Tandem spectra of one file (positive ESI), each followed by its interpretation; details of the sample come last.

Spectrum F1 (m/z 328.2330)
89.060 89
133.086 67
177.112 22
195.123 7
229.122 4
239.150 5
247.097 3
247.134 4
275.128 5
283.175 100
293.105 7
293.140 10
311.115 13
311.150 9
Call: C14H34NO7+; most likely C14H30O7 as [M+NH4]+. No structure assigned. (p = 0.96). RT = 2.9 min.
Peak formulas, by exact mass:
- 283.175: C12H27O7+
- 239.150: C10H23O6+
- 195.123: C8H19O5+
- 177.112: C8H17O4+
- 89.060: C4H9O2+

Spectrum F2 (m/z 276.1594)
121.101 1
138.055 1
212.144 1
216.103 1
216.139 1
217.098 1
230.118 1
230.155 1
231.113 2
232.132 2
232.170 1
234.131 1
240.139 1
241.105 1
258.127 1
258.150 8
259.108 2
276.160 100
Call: The ion is C16H22NO3+. (p = 0.99). RT = 3.0 min.
Peak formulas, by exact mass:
- 276.160: C16H22NO3+ precursor
- 258.150: C16H20NO2+
- 258.127: C16H18O3+•
- 240.139: C16H18NO+
- 232.170: C15H22NO+
- 230.155: C15H20NO+
- 230.118: C14H16NO2+
- 216.139: C14H18NO+
- 216.103: C13H14NO2+
- 212.144: C15H18N+
- 138.055: C7H8NO2+
- 121.101: C9H13+
Possible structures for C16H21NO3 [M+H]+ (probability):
- Annotine, CC12CC34C5CCCN3CC=CC4(O)C1CC5OC2=O 13%
- something else 87%

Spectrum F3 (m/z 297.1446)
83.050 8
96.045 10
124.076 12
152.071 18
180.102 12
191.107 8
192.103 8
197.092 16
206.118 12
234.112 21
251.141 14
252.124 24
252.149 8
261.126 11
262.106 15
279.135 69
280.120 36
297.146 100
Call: The ion is C14H21N2O5+. (p = 0.98). RT = 3.2 min.
Peak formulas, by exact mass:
- 297.146: C14H21N2O5+ precursor
- 280.120: C14H18NO5+
- 279.135: C14H19N2O4+
- 252.124: C13H18NO4+
- 206.118: C12H16NO2+
- 197.092: C9H13N2O3+
- 192.103: C11H14NO2+
- 191.107: C12H15O2+
- 180.102: C10H14NO2+
- 152.071: C8H10NO2+
- 124.076: C7H10NO+
- 96.045: C5H6NO+
- 83.050: C5H7O+

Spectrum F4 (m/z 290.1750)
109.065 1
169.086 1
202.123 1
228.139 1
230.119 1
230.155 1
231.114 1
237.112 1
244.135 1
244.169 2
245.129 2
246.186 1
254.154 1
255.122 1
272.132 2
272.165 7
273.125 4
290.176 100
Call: The ion is C17H24NO3+. (p = 0.98). RT = 3.3 min.
Peak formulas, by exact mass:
- 290.176: C17H24NO3+ precursor
- 272.165: C17H22NO2+
- 254.154: C17H20NO+
- 246.186: C16H24NO+
- 244.169: C16H22NO+
- 244.135: C15H18NO2+
- 230.155: C15H20NO+
- 230.119: C14H16NO2+
- 228.139: C15H18NO+
- 202.123: C13H16NO+
- 169.086: C9H13O3+
- 109.065: C7H9O+

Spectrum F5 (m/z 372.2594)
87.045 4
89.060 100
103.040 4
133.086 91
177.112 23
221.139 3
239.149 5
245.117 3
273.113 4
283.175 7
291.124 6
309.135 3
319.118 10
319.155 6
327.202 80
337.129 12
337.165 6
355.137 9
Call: C16H38NO8+; most likely C16H34O8 as [M+NH4]+. No structure assigned. Likely class: Organooxygen compounds. (p = 0.94). RT = 3.3 min.
Peak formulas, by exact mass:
- 327.202: C14H31O8+
- 283.175: C12H27O7+
- 239.149: C10H23O6+
- 177.112: C8H17O4+
- 89.060: C4H9O2+
- 87.045: C4H7O2+
Possible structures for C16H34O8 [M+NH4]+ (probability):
- CCOCCOCCOCCOCCOCCOCCOCCO 20%
- something else 80%

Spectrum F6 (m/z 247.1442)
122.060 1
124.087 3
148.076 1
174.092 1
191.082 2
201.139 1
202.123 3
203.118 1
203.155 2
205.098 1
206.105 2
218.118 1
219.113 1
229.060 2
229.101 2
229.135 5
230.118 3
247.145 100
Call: The ion is C14H19N2O2+. (p = 0.93). RT = 3.3 min.
Peak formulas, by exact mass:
- 247.145: C14H19N2O2+ precursor
- 230.118: C14H16NO2+
- 229.135: C14H17N2O+
- 219.113: C12H15N2O2+
- 218.118: C13H16NO2+
- 206.105: C11H14N2O2+•
- 205.098: C11H13N2O2+
- 203.155: C13H19N2+
- 203.118: C12H15N2O+
- 202.123: C13H16NO+
- 201.139: C13H17N2+
- 191.082: C10H11N2O2+
- 174.092: C11H12NO+
- 148.076: C9H10NO+
- 122.060: C7H8NO+

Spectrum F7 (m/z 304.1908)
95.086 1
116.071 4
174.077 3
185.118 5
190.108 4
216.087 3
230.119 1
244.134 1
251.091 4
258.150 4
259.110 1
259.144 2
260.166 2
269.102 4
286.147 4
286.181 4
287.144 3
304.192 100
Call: The ion is C18H26NO3+. (p = 0.91). RT = 3.4 min.
Peak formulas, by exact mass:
- 304.192: C18H26NO3+ precursor
- 286.181: C18H24NO2+
- 260.166: C16H22NO2+
- 258.150: C16H20NO2+
- 244.134: C15H18NO2+
- 230.119: C14H16NO2+
- 185.118: C10H17O3+
- 116.071: C5H10NO2+
- 95.086: C7H11+

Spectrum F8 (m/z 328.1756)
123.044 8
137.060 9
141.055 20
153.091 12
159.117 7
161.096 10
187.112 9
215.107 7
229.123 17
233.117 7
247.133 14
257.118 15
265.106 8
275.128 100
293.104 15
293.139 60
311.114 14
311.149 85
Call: C16H26NO6+; most likely C16H22O6 as [M+NH4]+. No structure assigned. (p = 1.00). RT = 3.4 min.
Peak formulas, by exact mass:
- 311.149: C16H23O6+
- 293.139: C16H21O5+
- 275.128: C16H19O4+
- 257.118: C16H17O3+
- 247.133: C15H19O3+
- 229.123: C15H17O2+
- 215.107: C14H15O2+
- 187.112: C13H15O+
- 161.096: C11H13O+
- 159.117: C12H15+
- 153.091: C9H13O2+
- 141.055: C7H9O3+
- 137.060: C8H9O2+
- 123.044: C7H7O2+

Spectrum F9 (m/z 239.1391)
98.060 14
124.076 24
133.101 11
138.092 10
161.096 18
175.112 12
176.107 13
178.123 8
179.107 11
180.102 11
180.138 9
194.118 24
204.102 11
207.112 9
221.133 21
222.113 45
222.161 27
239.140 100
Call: The ion is C12H19N2O3+. (p = 0.92). RT = 3.4 min.
Peak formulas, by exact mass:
- 239.140: C12H19N2O3+ precursor
- 222.113: C12H16NO3+
- 194.118: C11H16NO2+
- 180.102: C10H14NO2+
- 179.107: C11H15O2+
- 178.123: C11H16NO+
- 176.107: C11H14NO+
- 161.096: C11H13O+
- 138.092: C8H12NO+
- 124.076: C7H10NO+
- 98.060: C5H8NO+

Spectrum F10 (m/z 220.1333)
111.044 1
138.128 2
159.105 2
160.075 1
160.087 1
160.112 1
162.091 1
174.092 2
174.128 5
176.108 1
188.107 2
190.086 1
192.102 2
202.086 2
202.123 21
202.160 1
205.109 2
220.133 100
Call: The ion is C13H18NO2+. (p = 1.00). RT = 3.5 min.
Peak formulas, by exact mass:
- 220.133: C13H18NO2+ precursor
- 205.109: C12H15NO2+•
- 202.123: C13H16NO+
- 192.102: C11H14NO2+
- 190.086: C11H12NO2+
- 188.107: C12H14NO+
- 176.108: C11H14NO+
- 174.128: C12H16N+
- 174.092: C11H12NO+
- 162.091: C10H12NO+
- 160.112: C11H14N+
- 160.075: C10H10NO+
- 138.128: C9H16N+
- 111.044: C6H7O2+

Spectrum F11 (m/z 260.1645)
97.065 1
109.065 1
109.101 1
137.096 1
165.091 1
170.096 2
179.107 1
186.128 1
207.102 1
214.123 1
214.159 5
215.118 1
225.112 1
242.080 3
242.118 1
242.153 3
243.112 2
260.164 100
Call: The ion is C16H22NO2+. (p = 0.98). RT = 3.5 min.
Peak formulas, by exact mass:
- 260.164: C16H22NO2+ precursor
- 214.159: C15H20N+
- 214.123: C14H16NO+
- 186.128: C13H16N+
- 179.107: C11H15O2+
- 170.096: C12H12N+
- 165.091: C10H13O2+
- 137.096: C9H13O+
- 109.101: C8H13+
- 109.065: C7H9O+
- 97.065: C6H9O+

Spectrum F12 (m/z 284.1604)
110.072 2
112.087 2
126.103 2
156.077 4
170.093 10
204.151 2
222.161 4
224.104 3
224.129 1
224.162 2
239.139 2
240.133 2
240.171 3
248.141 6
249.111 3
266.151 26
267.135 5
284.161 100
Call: Ion formula probably C13H22N3O4+. (p = 0.85). RT = 3.5 min.
Peak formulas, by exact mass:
- 284.161: C13H22N3O4+ precursor
- 267.135: C13H19N2O4+
- 266.151: C13H20N3O3+
- 248.141: C13H18N3O2+
- 240.171: C12H22N3O2+
- 239.139: C12H19N2O3+
- 224.129: C12H18NO3+
- 224.104: C10H14N3O3+
- 222.161: C12H20N3O+
- 204.151: C12H18N3+
- 170.093: C7H12N3O2+
- 156.077: C6H10N3O2+
- 126.103: C6H12N3+
- 112.087: C5H10N3+
- 110.072: C5H8N3+

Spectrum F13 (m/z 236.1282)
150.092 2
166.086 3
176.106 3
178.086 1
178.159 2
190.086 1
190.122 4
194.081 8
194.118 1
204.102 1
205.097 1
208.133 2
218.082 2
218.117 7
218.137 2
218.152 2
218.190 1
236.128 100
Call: The ion is C13H18NO3+. (p = 1.00). RT = 3.6 min.
Peak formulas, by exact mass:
- 236.128: C13H18NO3+ precursor
- 218.117: C13H16NO2+
- 208.133: C12H18NO2+
- 204.102: C12H14NO2+
- 194.118: C11H16NO2+
- 194.081: C10H12NO3+
- 190.122: C12H16NO+
- 178.086: C10H12NO2+
- 166.086: C9H12NO2+
- 150.092: C9H12NO+

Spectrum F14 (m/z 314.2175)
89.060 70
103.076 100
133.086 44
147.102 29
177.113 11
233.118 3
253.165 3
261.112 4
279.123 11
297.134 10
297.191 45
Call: C13H32NO7+; most likely C13H28O7 as [M+NH4]+. No structure assigned. (p = 0.98). RT = 3.7 min.
Peak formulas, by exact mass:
- 297.191: C13H29O7+
- 147.102: C7H15O3+
- 103.076: C5H11O2+
- 89.060: C4H9O2+
Possible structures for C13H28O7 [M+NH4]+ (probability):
- hexaethylene glycol monomethyl ether, COCCOCCOCCOCCOCCOCCO 46%
- something else 54%

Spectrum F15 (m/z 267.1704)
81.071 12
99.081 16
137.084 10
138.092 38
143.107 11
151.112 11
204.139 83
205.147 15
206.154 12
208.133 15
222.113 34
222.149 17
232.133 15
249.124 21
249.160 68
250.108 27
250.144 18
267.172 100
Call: The ion is C14H23N2O3+. (p = 1.00). RT = 3.7 min.
Peak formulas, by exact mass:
- 267.172: C14H23N2O3+ precursor
- 250.144: C14H20NO3+
- 249.160: C14H21N2O2+
- 232.133: C14H18NO2+
- 222.113: C12H16NO3+
- 208.133: C12H18NO2+
- 206.154: C13H20NO+
- 205.147: C13H19NO+•
- 204.139: C13H18NO+
- 151.112: C10H15O+
- 143.107: C8H15O2+
- 138.092: C8H12NO+
- 137.084: C8H11NO+•
- 99.081: C6H11O+
- 81.071: C6H9+

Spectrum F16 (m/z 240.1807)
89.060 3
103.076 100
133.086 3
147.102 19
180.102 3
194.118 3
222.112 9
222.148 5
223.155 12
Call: C10H22O5, seen as [M+NH4]+; assigned to Tetraglyme, COCCOCCOCCOCCOC. Likely class: Organooxygen compounds. (p = 0.92). RT = 3.8 min.
Peak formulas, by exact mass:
- 223.155: C10H23O5+
- 147.102: C7H15O3+
- 103.076: C5H11O2+
Possible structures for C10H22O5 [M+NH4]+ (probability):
- Tetraglyme, COCCOCCOCCOCCOC 92%
- something else 8%

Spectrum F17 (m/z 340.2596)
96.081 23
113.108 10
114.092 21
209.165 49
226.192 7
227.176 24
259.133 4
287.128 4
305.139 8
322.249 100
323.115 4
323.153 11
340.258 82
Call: Unassigned. RT = 3.8 min

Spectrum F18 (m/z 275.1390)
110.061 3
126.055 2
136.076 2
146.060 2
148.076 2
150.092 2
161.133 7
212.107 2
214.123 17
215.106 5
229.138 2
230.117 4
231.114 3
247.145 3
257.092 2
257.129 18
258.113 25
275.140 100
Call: The ion is C15H19N2O3+. (p = 0.99). RT = 3.8 min.
Peak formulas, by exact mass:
- 275.140: C15H19N2O3+ precursor
- 258.113: C15H16NO3+
- 257.129: C15H17N2O2+
- 247.145: C14H19N2O2+
- 231.114: C13H15N2O2+
- 230.117: C14H16NO2+
- 214.123: C14H16NO+
- 212.107: C14H14NO+
- 161.133: C12H17+
- 150.092: C9H12NO+
- 148.076: C9H10NO+
- 146.060: C9H8NO+
- 136.076: C8H10NO+
- 126.055: C6H8NO2+
- 110.061: C6H8NO+

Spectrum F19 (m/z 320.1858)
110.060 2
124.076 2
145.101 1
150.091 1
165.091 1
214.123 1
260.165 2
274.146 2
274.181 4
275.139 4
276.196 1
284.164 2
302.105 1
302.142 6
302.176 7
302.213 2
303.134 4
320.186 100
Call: The ion is C18H26NO4+. (p = 0.98). RT = 3.8 min.
Peak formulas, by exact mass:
- 320.186: C18H26NO4+ precursor
- 302.176: C18H24NO3+
- 276.196: C17H26NO2+
- 274.181: C17H24NO2+
- 260.165: C16H22NO2+
- 214.123: C14H16NO+
- 165.091: C10H13O2+
- 150.091: C9H12NO+
- 124.076: C7H10NO+
- 110.060: C6H8NO+

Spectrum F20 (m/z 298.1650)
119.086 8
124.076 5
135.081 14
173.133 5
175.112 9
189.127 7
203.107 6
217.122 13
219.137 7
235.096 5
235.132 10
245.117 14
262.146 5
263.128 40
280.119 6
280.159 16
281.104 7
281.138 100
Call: C15H24NO5+; most likely C15H20O5 as [M+NH4]+. No structure assigned. (p = 0.94). RT = 4.0 min.
Peak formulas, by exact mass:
- 281.138: C15H21O5+
- 263.128: C15H19O4+
- 245.117: C15H17O3+
- 217.122: C14H17O2+
- 203.107: C13H15O2+
- 189.127: C13H17O+
- 175.112: C12H15O+
- 173.133: C13H17+
- 135.081: C9H11O+
- 119.086: C9H11+

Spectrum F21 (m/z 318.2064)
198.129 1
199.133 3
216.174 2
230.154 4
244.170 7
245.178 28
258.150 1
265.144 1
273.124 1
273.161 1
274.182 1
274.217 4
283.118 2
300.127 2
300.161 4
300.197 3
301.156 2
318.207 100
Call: The ion is C19H28NO3+. (p = 0.99). RT = 4.0 min.
Peak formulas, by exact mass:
- 318.207: C19H28NO3+ precursor
- 300.197: C19H26NO2+
- 274.217: C18H28NO+
- 258.150: C16H20NO2+
- 245.178: C16H23NO+•
- 244.170: C16H22NO+
- 230.154: C15H20NO+
- 216.174: C15H22N+
- 199.133: C11H19O3+

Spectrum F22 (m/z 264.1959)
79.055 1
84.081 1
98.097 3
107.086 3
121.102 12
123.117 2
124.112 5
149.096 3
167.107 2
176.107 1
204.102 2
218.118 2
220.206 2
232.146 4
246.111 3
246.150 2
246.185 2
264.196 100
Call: The ion is C16H26NO2+. (p = 1.00). RT = 4.0 min.
Peak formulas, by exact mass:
- 264.196: C16H26NO2+ precursor
- 232.146: C15H20O2+•
- 176.107: C11H14NO+
- 167.107: C10H15O2+
- 149.096: C10H13O+
- 124.112: C8H14N+
- 123.117: C9H15+
- 121.102: C9H13+
- 107.086: C8H11+
- 98.097: C6H12N+
- 84.081: C5H10N+
- 79.055: C6H7+

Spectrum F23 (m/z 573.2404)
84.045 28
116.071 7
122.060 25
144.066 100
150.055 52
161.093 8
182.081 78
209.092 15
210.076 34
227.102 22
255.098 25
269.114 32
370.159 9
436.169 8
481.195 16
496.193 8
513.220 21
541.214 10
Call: The ion is C24H37N4O12+. (p = 0.91). RT = 4.1 min.
Peak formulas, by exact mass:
- 513.220: C22H33N4O10+
- 481.195: C21H29N4O9+
- 269.114: C12H17N2O5+
- 255.098: C11H15N2O5+
- 210.076: C10H12NO4+
- 209.092: C10H13N2O3+
- 182.081: C9H12NO3+
- 161.093: C6H13N2O3+
- 150.055: C8H8NO2+
- 144.066: C6H10NO3+
- 122.060: C7H8NO+
- 116.071: C5H10NO2+
- 84.045: C4H6NO+

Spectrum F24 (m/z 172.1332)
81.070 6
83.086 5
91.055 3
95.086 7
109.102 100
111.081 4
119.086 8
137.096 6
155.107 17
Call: C9H18NO2+; most likely C9H14O2 as [M+NH4]+. No structure assigned. (p = 0.83). RT = 4.2 min.
Peak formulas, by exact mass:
- 155.107: C9H15O2+
- 137.096: C9H13O+
- 119.086: C9H11+
- 111.081: C7H11O+
- 109.102: C8H13+
- 95.086: C7H11+
- 83.086: C6H11+
- 81.070: C6H9+

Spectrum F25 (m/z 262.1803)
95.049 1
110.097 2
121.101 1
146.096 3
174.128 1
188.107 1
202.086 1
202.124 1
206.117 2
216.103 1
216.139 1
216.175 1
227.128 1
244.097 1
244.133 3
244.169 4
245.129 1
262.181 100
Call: The ion is C16H24NO2+. (p = 0.99). RT = 4.2 min.
Peak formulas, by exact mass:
- 262.181: C16H24NO2+ precursor
- 244.169: C16H22NO+
- 216.175: C15H22N+
- 216.139: C14H18NO+
- 206.117: C12H16NO2+
- 202.124: C13H16NO+
- 188.107: C12H14NO+
- 174.128: C12H16N+
- 146.096: C10H12N+
- 121.101: C9H13+
- 110.097: C7H12N+
- 95.049: C6H7O+

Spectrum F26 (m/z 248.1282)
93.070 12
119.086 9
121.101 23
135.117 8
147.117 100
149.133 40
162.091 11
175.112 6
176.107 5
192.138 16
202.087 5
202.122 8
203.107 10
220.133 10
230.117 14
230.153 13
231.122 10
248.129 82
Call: The ion is C14H18NO3+. (p = 1.00). RT = 4.2 min.
Peak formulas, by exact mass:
- 248.129: C14H18NO3+ precursor
- 203.107: C13H15O2+
- 202.087: C12H12NO2+
- 192.138: C12H18NO+
- 176.107: C11H14NO+
- 175.112: C12H15O+
- 162.091: C10H12NO+
- 149.133: C11H17+
- 147.117: C11H15+
- 135.117: C10H15+
- 121.101: C9H13+
- 119.086: C9H11+
- 93.070: C7H9+

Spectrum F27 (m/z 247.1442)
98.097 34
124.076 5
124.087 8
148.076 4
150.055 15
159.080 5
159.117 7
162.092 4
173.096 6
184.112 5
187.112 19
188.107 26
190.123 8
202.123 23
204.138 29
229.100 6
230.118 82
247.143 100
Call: Unassigned. RT = 4.4 min

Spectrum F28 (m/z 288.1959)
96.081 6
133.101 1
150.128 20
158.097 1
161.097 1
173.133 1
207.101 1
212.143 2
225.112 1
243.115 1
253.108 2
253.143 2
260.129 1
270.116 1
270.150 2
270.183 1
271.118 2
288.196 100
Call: The ion is C18H26NO2+. (p = 0.98). RT = 4.4 min.
Peak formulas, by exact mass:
- 288.196: C18H26NO2+ precursor
- 173.133: C13H17+
- 161.097: C11H13O+
- 158.097: C11H12N+
- 150.128: C10H16N+
- 96.081: C6H10N+

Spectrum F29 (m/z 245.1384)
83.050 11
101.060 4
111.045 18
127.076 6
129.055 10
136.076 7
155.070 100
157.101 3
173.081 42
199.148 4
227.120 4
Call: The ion is C12H21O5+. (p = 0.96). RT = 4.5 min.
Peak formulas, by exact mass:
- 173.081: C8H13O4+
- 155.070: C8H11O3+
- 129.055: C6H9O3+
- 127.076: C7H11O2+
- 111.045: C6H7O2+
- 83.050: C5H7O+

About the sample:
Source given for the study: environmental samples
MS platform: Q Exactive
Study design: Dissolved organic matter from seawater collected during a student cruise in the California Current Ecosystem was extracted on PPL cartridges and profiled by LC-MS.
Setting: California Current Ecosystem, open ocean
Material: seawater dissolved organic matter
Extract: solid-phase extraction, PPL cartridge
Title: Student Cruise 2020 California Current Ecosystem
